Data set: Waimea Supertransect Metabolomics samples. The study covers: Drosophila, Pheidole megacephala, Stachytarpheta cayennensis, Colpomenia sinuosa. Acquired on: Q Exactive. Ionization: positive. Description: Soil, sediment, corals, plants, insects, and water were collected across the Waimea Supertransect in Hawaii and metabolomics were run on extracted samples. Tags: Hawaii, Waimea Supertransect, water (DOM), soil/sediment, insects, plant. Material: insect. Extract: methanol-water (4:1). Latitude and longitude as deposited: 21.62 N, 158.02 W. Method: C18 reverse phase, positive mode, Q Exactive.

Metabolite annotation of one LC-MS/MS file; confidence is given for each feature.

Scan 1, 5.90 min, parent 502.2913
(120.9664 105)
(145.9980 37) = C2H6NNaO3P+
(164.0089 42) = C2H8NNaO4P+
(176.9925 32) = C3H7NaO5P+
(195.0033 93) = C3H9NaO6P+
(339.2901 307) = C21H39O3+
(379.2821 51)
(441.2384 233) = C21H39NaO6P+ loss of C2H7NO
(459.2489 1000) = C21H41NaO7P+ loss of C2H5N
(502.2914 216) = C23H46NNaO7P+ precursor
Best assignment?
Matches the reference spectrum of LPE 18:1: C23H46NO7P, ion [M+Na]+. Belongs to lysophosphatidylethanolamine.

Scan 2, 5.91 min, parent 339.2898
(79.0547 67) = C6H7+
(81.0705 184) = C6H9+
(83.0862 158) = C6H11+
(93.0704 69) = C7H9+
(95.0860 196) = C7H11+
(97.1017 105) = C7H13+
(109.1015 81) = C8H13+
(121.1016 102) = C9H13+
(135.1170 77) = C10H15+
(339.2894 1000) = C21H39O3+ precursor
What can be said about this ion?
The ion is C21H39O3+. Likely class: Glycerolipids.

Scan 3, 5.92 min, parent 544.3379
(81.0705 43) = C6H9+
(83.0863 43) = C6H11+
(86.0972 360) = C5H12N+
(95.0863 59) = C7H11+
(97.1020 37) = C7H13+
(104.1076 1000) = C5H14NO+
(146.9820 818) = C2H5NaO4P+
(339.2901 356) = C21H39O3+
(485.2649 976) = C23H43NaO7P+ loss of C3H9N
(544.3384 321) = C26H52NNaO7P+ precursor
Identity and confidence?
LPC 18:1, C26H52NO7P, [M+Na]+ (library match). Class: lysophosphatidylcholine.

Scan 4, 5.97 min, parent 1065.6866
(86.0971 130) = C5H12N+
(104.1076 1000) = C5H14NO+
(146.9820 124) = C2H5NaO4P+
(339.2898 67)
(485.2646 523)
(544.3386 490)
Which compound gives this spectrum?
The ion is C52H104N2NaO14P2+. Likely class: Glycerophospholipids.

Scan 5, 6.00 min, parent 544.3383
(86.0971 148) = C5H12N+
(104.1075 1000) = C5H14NO+
(146.9821 210) = C2H5NaO4P+
(339.2903 111) = C21H39O3+
(485.2645 621) = C23H43NaO7P+ loss of C3H9N
(544.3398 168) = C26H52NNaO7P+ precursor
What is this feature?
C26H52NO7P, seen as [M+Na]+: LPC 18:1. (lysophosphatidylcholine) Co-elutes with 4, which gives this ion as a fragment: possibly formed in the source.

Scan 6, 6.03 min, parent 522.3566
(86.0971 171) = C5H12N+
(104.1076 675) = C5H14NO+
(125.0002 74) = C2H6O4P+
(184.0736 1000) = C5H15NO4P+
(504.3454 70) = C26H51NO6P+ loss of H2O
(522.3561 169) = C26H53NO7P+ precursor
Identity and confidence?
[M+H]+ of LPC 18:1, C26H52NO7P (rule-based lipid annotation).

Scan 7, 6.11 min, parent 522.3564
(86.0972 173) = C5H12N+
(104.1076 604) = C5H14NO+
(125.0003 76) = C2H6O4P+
(184.0737 1000) = C5H15NO4P+
(504.3459 64) = C26H51NO6P+ loss of H2O
(522.3553 138) = C26H53NO7P+ precursor
Best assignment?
[M+H]+ of LPC 18:1, C26H52NO7P (rule-based lipid annotation). Double-bond position and branching are not determined.

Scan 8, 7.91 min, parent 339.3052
(81.0706 354) = C6H9+
(95.0862 377) = C7H11+
(107.0861 267) = C8H11+
(109.1017 290) = C8H13+
(119.0860 197) = C9H11+
(121.1016 292) = C9H13+
(149.1329 225) = C11H17+
(161.1327 197) = C12H17+
(215.1800 195) = C16H23+
(339.3051 1000) = C25H39+ precursor
What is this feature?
Tentative composition C25H39+.

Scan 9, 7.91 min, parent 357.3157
(81.0706 697) = C6H9+
(95.0862 812) = C7H11+
(107.0861 595) = C8H11+
(109.1017 679) = C8H13+
(121.1016 513) = C9H13+
(135.1171 410) = C10H15+
(149.1328 480) = C11H17+
(161.1327 369) = C12H17+
(339.3052 473) = C25H39+ loss of H2O
(357.3155 1000) = C25H41O+ precursor
What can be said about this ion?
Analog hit: Protopanaxadiol | CC(C)=CCCC(C)(O)C1CCC2(C)C1C(O)CC1C3(C)CCC(O)C(C)(C)C3CCC12C | [M+H-2H2O]+ | delta -68.0626 | -C5H8. (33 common, 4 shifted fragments) That gives C25H41O+. The formula is firmer than the structure.

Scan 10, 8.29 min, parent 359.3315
(81.0706 922) = C6H9+
(95.0862 1000) = C7H11+
(107.0860 416) = C8H11+
(109.1017 687) = C8H13+
(121.1016 472) = C9H13+
(135.1170 465) = C10H15+
(149.1326 646) = C11H17+
(161.1330 331) = C12H17+
(217.1956 542) = C16H25+
(359.3322 717) = C25H43O+ precursor
Which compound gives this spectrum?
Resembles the [M+H-H2O]+ spectrum of 26-Hydroxycholesterol (CC(CO)CCCC(C)C1CCC2C3CC=C4CC(O)CCC4(C)C3CCC12C, m/z 385.3465); the precursor differs by -C2H2. 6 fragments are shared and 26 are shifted. That gives C25H43O+. Treat the relationship as a lead only.

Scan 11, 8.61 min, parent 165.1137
(83.0611 577) = C4H7N2+ loss of C4H6N2
(107.0609 736) = C6H7N2+ loss of C2H6N2
(124.0873 442) = C6H10N3+ loss of C2H3N
(148.0871 1000) = C8H10N3+ loss of NH3
(165.1138 843) = C8H13N4+ precursor
Best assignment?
The ion is C8H13N4+.

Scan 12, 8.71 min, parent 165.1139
(83.0611 645) = C4H7N2+ loss of C4H6N2
(107.0609 712) = C6H7N2+ loss of C2H6N2
(124.0873 433) = C6H10N3+ loss of C2H3N
(148.0871 1000) = C8H10N3+ loss of NH3
(165.1139 771) = C8H13N4+ precursor
Annotation?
The ion is C8H13N4+.

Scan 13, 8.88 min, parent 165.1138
(83.0611 647) = C4H7N2+ loss of C4H6N2
(107.0609 814) = C6H7N2+ loss of C2H6N2
(123.0917 21)
(124.0873 486) = C6H10N3+ loss of C2H3N
(148.0871 1000) = C8H10N3+ loss of NH3
(165.1139 904) = C8H13N4+ precursor
Annotation?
The ion is C8H13N4+.

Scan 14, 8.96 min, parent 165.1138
(83.0611 640) = C4H7N2+ loss of C4H6N2
(107.0609 747) = C6H7N2+ loss of C2H6N2
(124.0873 427) = C6H10N3+ loss of C2H3N
(148.0872 1000) = C8H10N3+ loss of NH3
(165.1138 836) = C8H13N4+ precursor
Annotation?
The ion is C8H13N4+.

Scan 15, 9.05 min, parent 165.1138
(83.0612 683) = C4H7N2+ loss of C4H6N2
(107.0610 699) = C6H7N2+ loss of C2H6N2
(124.0874 469) = C6H10N3+ loss of C2H3N
(148.0872 1000) = C8H10N3+ loss of NH3
(165.1139 874) = C8H13N4+ precursor
What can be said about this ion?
The ion is C8H13N4+.

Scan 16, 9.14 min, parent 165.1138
(83.0611 642) = C4H7N2+ loss of C4H6N2
(107.0609 740) = C6H7N2+ loss of C2H6N2
(123.0920 27)
(124.0873 427) = C6H10N3+ loss of C2H3N
(148.0872 1000) = C8H10N3+ loss of NH3
(165.1139 887) = C8H13N4+ precursor
What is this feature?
The ion is C8H13N4+.

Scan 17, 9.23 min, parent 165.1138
(83.0611 679) = C4H7N2+ loss of C4H6N2
(107.0610 733) = C6H7N2+ loss of C2H6N2
(122.0714 28)
(124.0874 526) = C6H10N3+ loss of C2H3N
(148.0872 1000) = C8H10N3+ loss of NH3
(165.1139 914) = C8H13N4+ precursor
Identity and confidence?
The ion is C8H13N4+.

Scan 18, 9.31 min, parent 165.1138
(83.0611 665) = C4H7N2+ loss of C4H6N2
(107.0609 723) = C6H7N2+ loss of C2H6N2
(122.0720 23)
(123.0918 23)
(124.0873 500) = C6H10N3+ loss of C2H3N
(148.0871 1000) = C8H10N3+ loss of NH3
(165.1139 927) = C8H13N4+ precursor
Annotation?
The ion is C8H13N4+.

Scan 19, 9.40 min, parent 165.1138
(83.0611 703) = C4H7N2+ loss of C4H6N2
(107.0609 773) = C6H7N2+ loss of C2H6N2
(123.0919 28)
(124.0873 537) = C6H10N3+ loss of C2H3N
(148.0872 1000) = C8H10N3+ loss of NH3
(165.1138 953) = C8H13N4+ precursor
What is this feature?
The ion is C8H13N4+.

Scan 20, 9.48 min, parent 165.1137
(83.0611 686) = C4H7N2+ loss of C4H6N2
(107.0609 679) = C6H7N2+ loss of C2H6N2
(123.0918 26)
(124.0873 485) = C6H10N3+ loss of C2H3N
(148.0871 1000) = C8H10N3+ loss of NH3
(165.1138 991) = C8H13N4+ precursor
What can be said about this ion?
The ion is C8H13N4+.

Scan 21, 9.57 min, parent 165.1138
(83.0611 728) = C4H7N2+ loss of C4H6N2
(107.0609 689) = C6H7N2+ loss of C2H6N2
(122.0719 23)
(123.0922 29)
(124.0873 566) = C6H10N3+ loss of C2H3N
(148.0872 977) = C8H10N3+ loss of NH3
(165.1140 1000) = C8H13N4+ precursor
What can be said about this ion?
The ion is C8H13N4+.

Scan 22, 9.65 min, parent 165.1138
(83.0611 688) = C4H7N2+ loss of C4H6N2
(107.0609 703) = C6H7N2+ loss of C2H6N2
(122.0717 30)
(123.0922 27)
(124.0873 554) = C6H10N3+ loss of C2H3N
(148.0872 1000) = C8H10N3+ loss of NH3
(165.1138 969) = C8H13N4+ precursor
Annotation?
The ion is C8H13N4+.

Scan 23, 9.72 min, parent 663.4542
(309.1189 32)
(309.1498 36)
(327.0783 259)
(336.2590 29)
(383.1414 452) = C22H24O4P+
(439.2037 612)
(495.2669 1000) = C30H40O4P+
(551.3291 519) = C34H48O4P+
(607.3929 314) = C38H56O4P+ loss of C4H8
(663.4557 97) = C42H64O4P+ precursor
What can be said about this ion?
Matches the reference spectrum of Tris(2,4-di-tert-butylphenyl)phosphate. Formula C42H63O4P, ion [M+H]+, structure CC(C)(C)c1ccc(OP(=O)(Oc2ccc(C(C)(C)C)cc2C(C)(C)C)Oc2ccc(C(C)(C)C)cc2C(C)(C)C)c(C(C)(C)C)c1. Belongs to Organic phosphoric acids and derivatives.

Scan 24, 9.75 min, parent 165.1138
(83.0611 727) = C4H7N2+ loss of C4H6N2
(97.0767 22)
(107.0609 660) = C6H7N2+ loss of C2H6N2
(122.0718 41) = C6H8N3+ loss of C2H5N
(123.0667 26)
(123.0919 35)
(124.0874 567) = C6H10N3+ loss of C2H3N
(148.0872 972) = C8H10N3+ loss of NH3
(165.1138 1000) = C8H13N4+ precursor
Identity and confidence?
The ion is C8H13N4+.

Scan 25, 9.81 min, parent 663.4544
(327.0785 244)
(383.1409 359)
(439.2041 550) = C26H32O4P+
(495.2668 1000) = C30H40O4P+
(551.3293 490) = C34H48O4P+
(607.3929 317) = C38H56O4P+ loss of C4H8
(663.4575 58) = C42H64O4P+ precursor
Which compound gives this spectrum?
C42H63O4P, seen as [M+H]+. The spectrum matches Tris(2,4-di-tert-butylphenyl)phosphate, CC(C)(C)c1ccc(OP(=O)(Oc2ccc(C(C)(C)C)cc2C(C)(C)C)Oc2ccc(C(C)(C)C)cc2C(C)(C)C)c(C(C)(C)C)c1 (MSI level 2). Belongs to Organic phosphoric acids and derivatives.

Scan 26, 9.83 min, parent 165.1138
(83.0611 704) = C4H7N2+ loss of C4H6N2
(97.0764 27)
(107.0609 596) = C6H7N2+ loss of C2H6N2
(122.0717 53) = C6H8N3+ loss of C2H5N
(123.0670 33)
(123.0921 39) = C7H11N2+ loss of CH2N2
(124.0873 514) = C6H10N3+ loss of C2H3N
(125.0948 26)
(148.0871 921) = C8H10N3+ loss of NH3
(165.1138 1000) = C8H13N4+ precursor
What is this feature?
The ion is C8H13N4+.

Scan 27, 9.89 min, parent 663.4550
(327.0783 281)
(383.1411 424) = C22H24O4P+
(439.2040 629) = C26H32O4P+
(495.2666 1000) = C30H40O4P+
(551.3297 557) = C34H48O4P+
(607.3920 303) = C38H56O4P+ loss of C4H8
(663.4558 87) = C42H64O4P+ precursor
Which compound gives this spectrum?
[M+H]+ of Tris(2,4-di-tert-butylphenyl)phosphate (C42H63O4P); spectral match. c1cc(OP(=O)(Oc2ccc(C(C)(C)C)cc2C(C)(C)C)Oc2ccc(C(C)(C)C)cc2C(C)(C)C)c(C(C)(C)C)cc1C(C)(C)C. Compound class: Organic phosphoric acids and derivatives.

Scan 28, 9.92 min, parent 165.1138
(81.0454 22)
(83.0611 705) = C4H7N2+ loss of C4H6N2
(97.0765 22)
(107.0609 626) = C6H7N2+ loss of C2H6N2
(122.0718 59) = C6H8N3+ loss of C2H5N
(123.0920 44) = C7H11N2+ loss of CH2N2
(124.0873 518) = C6H10N3+ loss of C2H3N
(125.0952 23)
(148.0871 881) = C8H10N3+ loss of NH3
(165.1138 1000) = C8H13N4+ precursor
Annotation?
The ion is C8H13N4+.

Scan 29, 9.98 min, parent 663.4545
(327.0786 275)
(383.1414 382) = C22H24O4P+
(439.2039 611) = C26H32O4P+
(495.2667 1000) = C30H40O4P+
(551.3293 561) = C34H48O4P+
(607.3925 311) = C38H56O4P+ loss of C4H8
(663.4570 63) = C42H64O4P+ precursor
Best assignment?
Putatively Tris(2,4-di-tert-butylphenyl)phosphate (C42H63O4P, [M+H]+): CC(C)(C)c1ccc(OP(=O)(Oc2ccc(C(C)(C)C)cc2C(C)(C)C)Oc2ccc(C(C)(C)C)cc2C(C)(C)C)c(C(C)(C)C)c1. Belongs to Organic phosphoric acids and derivatives.

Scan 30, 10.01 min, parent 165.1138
(83.0611 781) = C4H7N2+ loss of C4H6N2
(97.0767 29)
(107.0609 585) = C6H7N2+ loss of C2H6N2
(122.0716 63) = C6H8N3+ loss of C2H5N
(123.0797 23)
(123.0919 41) = C7H11N2+ loss of CH2N2
(124.0874 582) = C6H10N3+ loss of C2H3N
(125.0952 25)
(148.0872 974) = C8H10N3+ loss of NH3
(165.1139 1000) = C8H13N4+ precursor
Identity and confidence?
The ion is C8H13N4+.
